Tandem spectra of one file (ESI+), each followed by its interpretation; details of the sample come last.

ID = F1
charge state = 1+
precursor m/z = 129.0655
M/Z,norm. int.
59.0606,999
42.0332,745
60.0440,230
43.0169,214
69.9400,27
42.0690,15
Composition C5H9N2O2+; not identified further. (p = 1.00). RT = 17.2 min.
Peaks:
- 42.0332: C2H4N+ loss of C3H5NO2
- 43.0169: C2H3O+ loss of C3H6N2O
- 59.0606: C2H7N2+ loss of C3H2O2
- 60.0440: C2H6NO+ loss of C3H3NO

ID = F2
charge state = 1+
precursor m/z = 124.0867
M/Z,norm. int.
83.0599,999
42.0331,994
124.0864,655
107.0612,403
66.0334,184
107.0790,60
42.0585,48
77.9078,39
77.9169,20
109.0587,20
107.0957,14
Composition C6H10N3+; not identified further. (p = 1.00). RT = 17.3 min.
Peaks:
- 42.0331: C2H4N+ loss of C4H6N2
- 66.0334: C4H4N+ loss of C2H6N2
- 83.0599: C4H7N2+ loss of C2H3N
- 124.0864: C6H10N3+ precursor

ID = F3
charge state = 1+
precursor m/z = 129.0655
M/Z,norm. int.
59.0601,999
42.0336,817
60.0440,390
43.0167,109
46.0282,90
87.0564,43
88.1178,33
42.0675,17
Composition C5H9N2O2+; not identified further. (p = 1.00). RT = 17.3 min.
Peaks:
- 42.0336: C2H4N+ loss of C3H5NO2
- 43.0167: C2H3O+ loss of C3H6N2O
- 46.0282: CH4NO+ loss of C4H5NO
- 59.0601: C2H7N2+ loss of C3H2O2
- 60.0440: C2H6NO+ loss of C3H3NO

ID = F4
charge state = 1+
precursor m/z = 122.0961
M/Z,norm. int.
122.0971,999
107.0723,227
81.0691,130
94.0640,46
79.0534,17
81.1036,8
Composition C8H12N+; not identified further. (p = 1.00). RT = 17.3 min.
Peaks:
- 79.0534: C6H7+ loss of C2H5N
- 81.0691: C6H9+ loss of C2H3N
- 94.0640: C6H8N+ loss of C2H4
- 107.0723: C7H9N+•
- 122.0971: C8H12N+ precursor

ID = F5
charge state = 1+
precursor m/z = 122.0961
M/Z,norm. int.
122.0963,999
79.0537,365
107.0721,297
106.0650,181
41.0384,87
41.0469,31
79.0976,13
Likely formula C8H11N ([M+H]+, ion C8H12N+). Likely class: Pyridines and derivatives. (p = 0.95). RT = 17.4 min.
Peaks:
- 41.0384: C3H5+ loss of C5H7N
- 79.0537: C6H7+ loss of C2H5N
- 106.0650: C7H8N+ loss of CH4
- 107.0721: C7H9N+•
- 122.0963: C8H12N+ precursor
Ranked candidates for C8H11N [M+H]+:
- 2,4,6-Trimethylpyridine, Cc1cc(C)nc(C)c1, p=0.48
- 2,3,6-trimethylpyridine, Cc1ccc(C)c(C)n1, p=0.06
- something else, p=0.46

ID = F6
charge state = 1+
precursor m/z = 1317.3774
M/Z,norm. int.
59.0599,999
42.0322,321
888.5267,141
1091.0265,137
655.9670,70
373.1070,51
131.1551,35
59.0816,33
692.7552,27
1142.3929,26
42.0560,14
No annotation. RT = 17.4 min

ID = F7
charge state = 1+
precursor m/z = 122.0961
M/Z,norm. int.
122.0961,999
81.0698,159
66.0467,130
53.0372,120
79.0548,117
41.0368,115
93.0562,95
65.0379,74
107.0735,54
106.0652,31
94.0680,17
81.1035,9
Composition C8H12N+; not identified further. (p = 1.00). RT = 17.4 min.
Peaks:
- 65.0379: C5H5+ loss of C3H7N
- 79.0548: C6H7+ loss of C2H5N
- 81.0698: C6H9+ loss of C2H3N
- 93.0562: C6H7N+•
- 106.0652: C7H8N+ loss of CH4
- 107.0735: C7H9N+•
- 122.0961: C8H12N+ precursor

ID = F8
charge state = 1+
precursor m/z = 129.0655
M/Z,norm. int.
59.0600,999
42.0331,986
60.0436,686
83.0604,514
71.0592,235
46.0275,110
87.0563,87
Composition C5H9N2O2+; not identified further. (p = 1.00). RT = 17.4 min.
Peaks:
- 42.0331: C2H4N+ loss of C3H5NO2
- 59.0600: C2H7N2+ loss of C3H2O2
- 60.0436: C2H6NO+ loss of C3H3NO
- 71.0592: C3H7N2+ loss of C2H2O2
- 83.0604: C4H7N2+ loss of CH2O2

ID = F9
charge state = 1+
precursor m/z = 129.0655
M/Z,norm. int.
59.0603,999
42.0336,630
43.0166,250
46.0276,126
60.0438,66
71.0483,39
Composition C5H9N2O2+; not identified further. (p = 1.00). RT = 17.4 min.
Peaks:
- 42.0336: C2H4N+ loss of C3H5NO2
- 59.0603: C2H7N2+ loss of C3H2O2
- 60.0438: C2H6NO+ loss of C3H3NO

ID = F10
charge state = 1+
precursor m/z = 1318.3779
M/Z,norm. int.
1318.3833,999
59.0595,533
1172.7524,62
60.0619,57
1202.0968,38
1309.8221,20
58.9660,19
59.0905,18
Unknown. RT = 17.4 min

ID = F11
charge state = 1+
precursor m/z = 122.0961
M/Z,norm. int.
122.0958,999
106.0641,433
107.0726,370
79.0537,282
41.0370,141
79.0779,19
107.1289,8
Likely formula C8H11N ([M+H]+, ion C8H12N+). Likely class: Pyridines and derivatives. (p = 0.94). RT = 17.4 min.
Peaks:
- 79.0537: C6H7+ loss of C2H5N
- 106.0641: C7H8N+ loss of CH4
- 107.0726: C7H9N+•
- 122.0958: C8H12N+ precursor
Ranked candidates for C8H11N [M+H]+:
- 2,4,6-Trimethylpyridine, Cc1cc(C)nc(C)c1, p=0.48
- 2,3,6-trimethylpyridine, Cc1ccc(C)c(C)n1, p=0.06
- something else, p=0.46

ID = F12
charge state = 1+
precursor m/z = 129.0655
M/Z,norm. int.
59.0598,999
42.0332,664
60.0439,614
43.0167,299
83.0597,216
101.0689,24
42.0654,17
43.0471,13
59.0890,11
Composition C5H9N2O2+; not identified further. (p = 1.00). RT = 17.4 min.
Peaks:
- 42.0332: C2H4N+ loss of C3H5NO2
- 59.0598: C2H7N2+ loss of C3H2O2
- 60.0439: C2H6NO+ loss of C3H3NO
- 83.0597: C4H7N2+ loss of CH2O2

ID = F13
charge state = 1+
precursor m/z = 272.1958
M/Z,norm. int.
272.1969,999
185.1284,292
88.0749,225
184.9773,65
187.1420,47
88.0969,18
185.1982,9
No confident match or formula. RT = 17.5 min

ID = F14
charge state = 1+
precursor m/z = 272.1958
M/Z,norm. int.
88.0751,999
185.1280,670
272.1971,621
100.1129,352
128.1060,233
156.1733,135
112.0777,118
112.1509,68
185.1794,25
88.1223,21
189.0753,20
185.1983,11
Not annotated. RT = 17.5 min

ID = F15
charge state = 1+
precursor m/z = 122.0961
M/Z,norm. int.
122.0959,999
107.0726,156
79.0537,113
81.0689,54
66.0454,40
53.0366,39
Composition C8H12N+; not identified further. (p = 1.00). RT = 17.5 min.
Peaks:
- 79.0537: C6H7+ loss of C2H5N
- 81.0689: C6H9+ loss of C2H3N
- 107.0726: C7H9N+•
- 122.0959: C8H12N+ precursor

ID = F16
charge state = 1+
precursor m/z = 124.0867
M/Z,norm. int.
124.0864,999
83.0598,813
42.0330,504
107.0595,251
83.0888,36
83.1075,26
Composition C6H10N3+; not identified further. (p = 1.00). RT = 17.5 min.
Peaks:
- 42.0330: C2H4N+ loss of C4H6N2
- 83.0598: C4H7N2+ loss of C2H3N
- 107.0595: C6H7N2+ loss of NH3
- 124.0864: C6H10N3+ precursor

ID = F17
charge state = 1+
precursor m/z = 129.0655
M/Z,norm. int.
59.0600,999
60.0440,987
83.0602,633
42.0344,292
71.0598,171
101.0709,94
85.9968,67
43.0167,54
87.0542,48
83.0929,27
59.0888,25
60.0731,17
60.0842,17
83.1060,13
Composition C5H9N2O2+; not identified further. (p = 1.00). RT = 17.5 min.
Peaks:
- 42.0344: C2H4N+ loss of C3H5NO2
- 43.0167: C2H3O+ loss of C3H6N2O
- 59.0600: C2H7N2+ loss of C3H2O2
- 60.0440: C2H6NO+ loss of C3H3NO
- 71.0598: C3H7N2+ loss of C2H2O2
- 83.0602: C4H7N2+ loss of CH2O2
- 87.0542: C3H7N2O+ loss of C2H2O
- 101.0709: C4H9N2O+ loss of CO

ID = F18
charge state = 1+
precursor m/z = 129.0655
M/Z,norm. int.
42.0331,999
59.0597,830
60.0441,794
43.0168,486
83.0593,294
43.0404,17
Composition C5H9N2O2+; not identified further. (p = 1.00). RT = 17.5 min.
Peaks:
- 42.0331: C2H4N+ loss of C3H5NO2
- 43.0168: C2H3O+ loss of C3H6N2O
- 59.0597: C2H7N2+ loss of C3H2O2
- 60.0441: C2H6NO+ loss of C3H3NO
- 83.0593: C4H7N2+ loss of CH2O2

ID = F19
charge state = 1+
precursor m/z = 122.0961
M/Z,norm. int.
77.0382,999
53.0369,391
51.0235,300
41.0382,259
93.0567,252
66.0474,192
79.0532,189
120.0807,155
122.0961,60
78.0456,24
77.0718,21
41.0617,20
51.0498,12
Likely formula C8H11N ([M+H]+, ion C8H12N+). (p = 0.96). RT = 17.5 min.
Peaks:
- 41.0382: C3H5+ loss of C5H7N
- 51.0235: C4H3+ loss of C4H9N
- 77.0382: C6H5+ loss of C2H7N
- 79.0532: C6H7+ loss of C2H5N
- 93.0567: C6H7N+•
- 122.0961: C8H12N+ precursor

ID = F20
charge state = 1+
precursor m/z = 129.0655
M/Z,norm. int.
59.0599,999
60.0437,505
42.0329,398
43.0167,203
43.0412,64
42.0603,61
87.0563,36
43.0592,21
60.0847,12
Composition C5H9N2O2+; not identified further. (p = 1.00). RT = 17.5 min.
Peaks:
- 42.0329: C2H4N+ loss of C3H5NO2
- 43.0167: C2H3O+ loss of C3H6N2O
- 59.0599: C2H7N2+ loss of C3H2O2
- 60.0437: C2H6NO+ loss of C3H3NO

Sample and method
Species: Aspergillus section Flavi
Acquired on: Agilent Quadrupole Time-of-Flight LC/MS
Preparation in this study: Three-point inoculation on CYA, 7 days at 25 C in the dark; plugs extracted with isopropanol:ethyl acetate (1:3) with 1% formic acid, sonicated, dried, redissolved in methanol; Agilent QTOF LC-MS/MS, positive ESI.
Material: agar culture plugs
Time: 7 days
Medium: Czapek yeast agar (CYA)
Extract: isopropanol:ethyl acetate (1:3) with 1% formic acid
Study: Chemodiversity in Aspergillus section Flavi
